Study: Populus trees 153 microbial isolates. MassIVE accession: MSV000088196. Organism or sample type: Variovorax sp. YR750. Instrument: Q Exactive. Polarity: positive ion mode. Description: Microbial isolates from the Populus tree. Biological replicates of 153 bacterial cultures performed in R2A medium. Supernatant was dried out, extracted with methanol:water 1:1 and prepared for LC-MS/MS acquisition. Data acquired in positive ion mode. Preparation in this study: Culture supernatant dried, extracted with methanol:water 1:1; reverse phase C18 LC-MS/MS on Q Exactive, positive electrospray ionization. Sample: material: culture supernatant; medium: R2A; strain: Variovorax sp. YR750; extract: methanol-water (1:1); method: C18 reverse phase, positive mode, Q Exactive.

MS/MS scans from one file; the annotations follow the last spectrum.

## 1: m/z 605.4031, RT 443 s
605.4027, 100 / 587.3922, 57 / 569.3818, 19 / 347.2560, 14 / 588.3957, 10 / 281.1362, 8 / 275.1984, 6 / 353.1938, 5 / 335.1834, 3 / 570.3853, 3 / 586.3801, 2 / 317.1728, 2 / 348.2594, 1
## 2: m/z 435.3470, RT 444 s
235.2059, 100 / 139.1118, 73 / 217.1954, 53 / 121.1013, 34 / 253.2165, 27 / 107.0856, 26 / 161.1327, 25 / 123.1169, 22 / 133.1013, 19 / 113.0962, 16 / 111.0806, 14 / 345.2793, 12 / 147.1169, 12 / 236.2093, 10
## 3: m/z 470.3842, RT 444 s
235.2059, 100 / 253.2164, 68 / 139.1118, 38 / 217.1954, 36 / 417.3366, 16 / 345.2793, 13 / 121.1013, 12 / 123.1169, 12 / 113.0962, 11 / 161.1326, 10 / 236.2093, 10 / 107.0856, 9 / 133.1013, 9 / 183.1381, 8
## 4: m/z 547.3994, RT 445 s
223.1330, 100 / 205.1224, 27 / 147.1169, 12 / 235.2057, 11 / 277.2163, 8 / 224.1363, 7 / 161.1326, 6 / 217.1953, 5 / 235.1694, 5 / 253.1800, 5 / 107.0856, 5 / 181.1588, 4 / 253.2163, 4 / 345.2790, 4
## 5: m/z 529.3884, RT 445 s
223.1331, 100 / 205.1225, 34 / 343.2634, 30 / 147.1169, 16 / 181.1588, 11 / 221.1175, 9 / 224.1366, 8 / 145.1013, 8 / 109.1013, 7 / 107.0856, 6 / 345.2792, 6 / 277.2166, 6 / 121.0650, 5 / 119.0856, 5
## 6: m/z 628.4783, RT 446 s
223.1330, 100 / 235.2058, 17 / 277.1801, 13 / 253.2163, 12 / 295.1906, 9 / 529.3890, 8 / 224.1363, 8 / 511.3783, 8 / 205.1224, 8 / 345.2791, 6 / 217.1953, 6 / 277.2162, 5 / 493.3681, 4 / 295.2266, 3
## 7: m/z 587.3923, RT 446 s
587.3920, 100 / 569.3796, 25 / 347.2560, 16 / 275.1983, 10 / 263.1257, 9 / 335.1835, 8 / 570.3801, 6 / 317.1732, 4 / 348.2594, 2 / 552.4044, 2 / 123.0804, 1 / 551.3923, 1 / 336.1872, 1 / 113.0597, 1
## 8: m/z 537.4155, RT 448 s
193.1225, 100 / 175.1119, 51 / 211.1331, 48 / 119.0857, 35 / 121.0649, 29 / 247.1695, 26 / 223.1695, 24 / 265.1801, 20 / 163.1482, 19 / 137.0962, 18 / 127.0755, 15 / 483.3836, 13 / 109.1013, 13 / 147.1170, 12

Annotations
1 (605.4031): Likely formula C33H58O8 ([M+Na]+, ion C33H58NaO8+).
Assigned peaks: 275.1984 C16H28NaO2+; 281.1362 C13H22NaO5+; 335.1834 C17H28NaO5+; 347.2560 C20H36NaO3+; 353.1938 C17H30NaO6+; 587.3922 C33H56NaO7+ (H2O lost); 605.4027 C33H58NaO8+ precursor
2 (435.3470): Ion formula C27H47O4+; adduct and structure open. Estimated probability 0.99.
Assigned peaks: 107.0856 C8H11+; 111.0806 C7H11O+; 113.0962 C7H13O+; 121.1013 C9H13+; 123.1169 C9H15+; 133.1013 C10H13+; 139.1118 C9H15O+; 147.1169 C11H15+; 161.1327 C12H17+; 217.1954 C16H25+; 235.2059 C16H27O+; 253.2165 C16H29O2+ (C11H18O2 lost); 345.2793 C23H37O2+ (C4H10O2 lost)
3 (470.3842): Likely formula C27H48O5 ([M+NH4]+, ion C27H52NO5+). Estimated probability 0.95.
Assigned peaks: 107.0856 C8H11+; 113.0962 C7H13O+; 121.1013 C9H13+; 123.1169 C9H15+; 133.1013 C10H13+; 139.1118 C9H15O+; 161.1326 C12H17+; 183.1381 C11H19O2+; 217.1954 C16H25+; 235.2059 C16H27O+; 253.2164 C16H29O2+; 417.3366 C27H45O3+ (2 H2O + NH3 lost)
4 (547.3994): Ion formula C33H55O6+; adduct and structure open. Estimated probability 0.94.
Assigned peaks: 107.0856 C8H11+; 147.1169 C11H15+; 161.1326 C12H17+; 181.1588 C12H21O+; 205.1224 C13H17O2+; 217.1953 C16H25+; 223.1330 C13H19O3+; 235.1694 C15H23O2+; 235.2057 C16H27O+; 253.1800 C15H25O3+; 253.2163 C16H29O2+; 277.2163 C18H29O2+; 345.2790 C23H37O2+
5 (529.3884): Ion formula C33H53O5+; adduct and structure open. Estimated probability 0.97.
Assigned peaks: 107.0856 C8H11+; 109.1013 C8H13+; 119.0856 C9H11+; 121.0650 C8H9O+; 145.1013 C11H13+; 147.1169 C11H15+; 181.1588 C12H21O+; 205.1225 C13H17O2+; 221.1175 C13H17O3+; 223.1331 C13H19O3+; 277.2166 C18H29O2+; 343.2634 C23H35O2+ (C10H18O3 lost); 345.2792 C23H37O2+ (C10H16O3 lost)
6 (628.4783): Likely formula C35H62O8 ([M+NH4]+, ion C35H66NO8+).
Assigned peaks: 205.1224 C13H17O2+; 217.1953 C16H25+; 223.1330 C13H19O3+; 235.2058 C16H27O+; 253.2163 C16H29O2+; 277.1801 C17H25O3+; 277.2162 C18H29O2+; 295.1906 C17H27O4+; 345.2791 C23H37O2+; 511.3783 C33H51O4+ (C2H15NO4 lost); 529.3890 C33H53O5+ (C2H13NO3 lost)
7 (587.3923): Ion formula C33H56NaO7+; adduct and structure open. Another ion of the same compound would help confirm this. Estimated probability 0.91.
Assigned peaks: 123.0804 C8H11O+; 263.1257 C13H20NaO4+; 275.1983 C16H28NaO2+; 317.1732 C17H26NaO4+; 335.1835 C17H28NaO5+; 347.2560 C20H36NaO3+; 569.3796 C33H54NaO6+ (H2O lost); 587.3920 C33H56NaO7+ precursor
8 (537.4155): Ion formula C32H57O6+; adduct and structure open. Estimated probability 0.96.
Assigned peaks: 109.1013 C8H13+; 119.0857 C9H11+; 121.0649 C8H9O+; 127.0755 C7H11O2+; 137.0962 C9H13O+; 147.1170 C11H15+; 163.1482 C12H19+; 175.1119 C12H15O+; 193.1225 C12H17O2+; 211.1331 C12H19O3+; 223.1695 C14H23O2+; 247.1695 C16H23O2+; 265.1801 C16H25O3+; 483.3836 C32H51O3+ (3 H2O lost)
